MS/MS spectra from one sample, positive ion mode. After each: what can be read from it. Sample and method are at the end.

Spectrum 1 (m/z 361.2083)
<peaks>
m/z 56.0498 (0.134) [C3H6N+]
m/z 60.0447 (0.145) [C2H6NO+]
m/z 70.0653 (0.437) [C4H8N+]
m/z 72.0808 (0.271) [C4H10N+]
m/z 74.0601 (0.482) [C3H8NO+]
m/z 83.0603 (0.159) [C4H7N2+]
m/z 84.0445 (0.318) [C4H6NO+]
m/z 84.0808 (0.389) [C5H10N+]
m/z 86.0964 (1.000) [C5H12N+]
m/z 110.0713 (0.175) [C5H8N3+]
m/z 116.0705 (0.105) [C5H10NO2+]
m/z 120.0807 (0.088) [C8H10N+]
m/z 129.1024 (0.264) [C6H13N2O+]
m/z 132.1019 (0.251) [C6H14NO2+]
m/z 140.0708 (0.128) [C7H10NO2+]
m/z 143.1177 (0.126) [C7H15N2O+]
m/z 230.1143 (0.186) [C9H16N3O4+]
m/z 343.1979 (0.201) [C15H27N4O5+ (loss of H2O)]
</peaks>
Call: C15H29N4O6+; most likely C15H28N4O6 as [M+H]+. No structure assigned. Confidence 0.97. RT 86 s.

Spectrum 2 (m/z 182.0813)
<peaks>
m/z 91.0542 (0.281) [C7H7+ (loss of C2H5NO3)]
m/z 95.0491 (0.113) [C6H7O+ (loss of C3H5NO2)]
m/z 119.0491 (0.354) [C8H7O+ (loss of CH5NO2)]
m/z 123.0440 (0.458) [C7H7O2+ (loss of C2H5NO)]
m/z 136.0757 (1.000) [C8H10NO+ (loss of CH2O2)]
m/z 147.0439 (0.173) [C9H7O2+ (loss of H2O + NH3)]
m/z 165.0546 (0.364) [C9H9O3+ (loss of NH3)]
m/z 182.0805 (0.056) [C9H12NO3+ precursor]
</peaks>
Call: Tyrosine, C9H11NO3, [M+H]+, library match (level 2). SMILES NC(Cc1ccc(O)cc1)C(=O)O Regioisomers cannot be ruled out by MS2. Compound class: Organic acids and derivatives / Carboxylic acids and derivatives. RT 84 s.

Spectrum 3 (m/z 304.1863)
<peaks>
m/z 56.0498 (0.039)
m/z 60.0447 (0.042) [C2H6NO+]
m/z 69.0336 (0.113) [C4H5O+]
m/z 70.0652 (0.127) [C4H8N+]
m/z 72.0808 (0.155) [C4H10N+]
m/z 74.0601 (0.108) [C3H8NO+]
m/z 84.0443 (0.041) [C4H6NO+]
m/z 84.0807 (0.091) [C5H10N+]
m/z 85.0284 (0.058) [C4H5O2+]
m/z 86.0964 (0.275) [C5H12N+]
m/z 113.0597 (1.000) [C6H9O2+]
m/z 132.1019 (0.056) [C6H14NO2+]
m/z 145.0971 (0.055) [C6H13N2O2+]
m/z 159.1128 (0.132) [C7H15N2O2+]
m/z 173.0922 (0.051) [C7H13N2O3+]
m/z 187.1080 (0.056) [C8H15N2O3+]
m/z 187.1441 (0.043) [C9H19N2O2+]
m/z 215.1391 (0.049) [C10H19N2O3+ (loss of C3H7NO2)]
</peaks>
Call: C13H26N3O5+; most likely C13H25N3O5 as [M+H]+. No structure assigned. Confidence 0.98. RT 89 s.
Possible structures for C13H25N3O5 [M+H]+ (probability): 23% Thr-Ala-Ile, CCC(C)C(NC(=O)C(C)NC(=O)C(N)C(C)O)C(=O)O; 3% Ala-Thr-Ile, CCC(C)C(NC(=O)C(NC(=O)C(C)N)C(C)O)C(=O)O; 74% something else

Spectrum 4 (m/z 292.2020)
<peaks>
m/z 60.0447 (0.265) [C2H6NO+]
m/z 70.0652 (0.554) [C4H8N+]
m/z 72.0808 (0.699) [C4H10N+]
m/z 84.0443 (0.136) [C4H6NO+]
m/z 84.0807 (0.292) [C5H10N+]
m/z 86.0964 (0.283) [C5H12N+]
m/z 110.0714 (0.102) [C5H8N3+]
m/z 119.0490 (0.181) [C8H7O+]
m/z 121.0283 (0.131) [C7H5O2+]
m/z 129.1021 (0.139) [C6H13N2O+]
m/z 132.0804 (0.106) [C9H10N+]
m/z 146.0601 (0.297) [C9H8NO+]
m/z 147.0440 (1.000) [C9H7O2+]
m/z 188.0705 (0.646)
m/z 204.1020 (0.672) [C12H14NO2+ (loss of C4H12N2)]
m/z 205.0972 (0.313) [C11H13N2O2+ (loss of C5H13N)]
m/z 275.1752 (0.340) [C16H23N2O2+ (loss of NH3)]
m/z 292.2016 (0.401) [C16H26N3O2+ precursor]
</peaks>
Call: The ion is C16H26N3O2+. Confidence 0.96. RT 84 s.

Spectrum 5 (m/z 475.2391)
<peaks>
m/z 55.0546 (0.083) [C4H7+]
m/z 70.0652 (0.090) [C4H8N+]
m/z 72.0808 (1.000) [C4H10N+]
m/z 84.0444 (0.199) [C4H6NO+]
m/z 84.0808 (0.084) [C5H10N+]
m/z 86.0964 (0.084) [C5H12N+]
m/z 102.0550 (0.142) [C4H8NO2+]
m/z 130.0498 (0.054) [C5H8NO3+]
m/z 138.0913 (0.062) [C8H12NO+]
m/z 148.0605 (0.187) [C5H10NO4+]
m/z 156.1020 (0.051) [C8H14NO2+]
m/z 183.1127 (0.135) [C9H15N2O2+]
m/z 201.1236 (0.277) [C9H17N2O3+]
m/z 211.1082 (0.049) [C10H15N2O3+]
m/z 229.1182 (0.158) [C10H17N2O4+]
m/z 247.1289 (0.340) [C10H19N2O5+]
m/z 310.1768 (0.059) [C15H24N3O4+]
m/z 328.1859 (0.054) [C15H26N3O5+]
</peaks>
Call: C20H35N4O9+; most likely C20H34N4O9 as [M+H]+. No structure assigned. Likely class: Polypeptides. Confidence 1.00. RT 81 s.
Possible structures for C20H34N4O9 [M+H]+ (probability): 20% CC(C)C(NC(=O)C(N)CCC(=O)O)C(=O)NC(C(=O)NC(CCC(=O)O)C(=O)O)C(C)C (in silico); 80% something else

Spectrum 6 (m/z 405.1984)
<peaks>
m/z 60.0447 (0.374) [C2H6NO+]
m/z 70.0652 (0.848) [C4H8N+]
m/z 72.0808 (0.456) [C4H10N+]
m/z 74.0602 (0.336) [C3H8NO+]
m/z 84.0444 (0.513) [C4H6NO+]
m/z 84.0808 (0.724) [C5H10N+]
m/z 86.0964 (1.000) [C5H12N+]
m/z 102.0549 (0.415) [C4H8NO2+]
m/z 110.0711 (0.210) [C5H8N3+]
m/z 116.0706 (0.263) [C5H10NO2+]
m/z 120.0806 (0.162) [C8H10N+]
m/z 129.1022 (0.301) [C6H13N2O+]
m/z 132.1018 (0.171) [C6H14NO2+]
m/z 136.0755 (0.202) [C8H10NO+]
m/z 141.0658 (0.156) [C6H9N2O2+]
m/z 219.1335 (0.180) [C9H19N2O4+]
m/z 274.1034 (0.237) [C10H16N3O6+]
m/z 387.1895 (0.160)
</peaks>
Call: C16H29N4O8+; most likely C16H28N4O8 as [M+H]+. No structure assigned. Likely class: Polypeptides. Confidence 0.96. RT 89 s.

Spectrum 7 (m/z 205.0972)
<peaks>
m/z 117.0697 (0.022) [C9H9+ (loss of C2H4N2O2)]
m/z 118.0651 (0.356) [C8H8N+ (loss of C3H5NO2)]
m/z 120.0808 (0.020)
m/z 130.0651 (0.027) [C9H8N+ indolylmethyl (quinolinium)]
m/z 132.0808 (0.100) [C9H10N+ (loss of C2H3NO2)]
m/z 142.0651 (0.038) [C10H8N+ (loss of CH5NO2)]
m/z 143.0730 (0.049)
m/z 144.0808 (0.198) [C10H10N+ (loss of CH3NO2)]
m/z 146.0600 (0.895) [C9H8NO+ (loss of C2H5NO)]
m/z 159.0916 (0.101) [C10H11N2+ tryptophan immonium]
m/z 170.0601 (0.067) [C11H8NO+ (loss of H2O + NH3)]
m/z 188.0706 (1.000) [C11H10NO2+ (loss of NH3)]
m/z 205.0973 (0.025) [C11H13N2O2+ precursor]
</peaks>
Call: [M+H]+, C11H12N2O2, NC(Cc1c[nH]c2ccccc12)C(=O)O, Tryptophan [level 2]. (Organoheterocyclic compounds > Indoles and derivatives) Co-elutes with scan 4, which gives this ion as a fragment: possibly formed in the source. RT 81 s.

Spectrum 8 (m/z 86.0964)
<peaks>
m/z 53.0026 (0.023)
m/z 56.0497 (0.014) [C3H6N+ (loss of C2H6)]
m/z 56.9651 (0.014)
m/z 57.0576 (0.037)
m/z 58.0654 (0.031) [C3H8N+ (loss of C2H4)]
m/z 67.0544 (0.005)
m/z 69.0336 (0.057)
m/z 69.0700 (0.184) [C5H9+ (loss of NH3)]
m/z 86.0964 (1.000) [C5H12N+ precursor]
</peaks>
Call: The ion is C5H12N+. May be an in-source fragment. Confidence 1.00. RT 85 s.

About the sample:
Sample origin: Mus musculus
MS platform: Q Exactive
Treatment: Trypanosoma cruzi infection
Material: small intestine tissue
Health: Chagas disease
Distance from anus: 35 cm
Setting: jejunum
Time: 12 days post infection
Method: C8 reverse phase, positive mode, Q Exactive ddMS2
Study: Mice GIMap Small-Intestine Positive
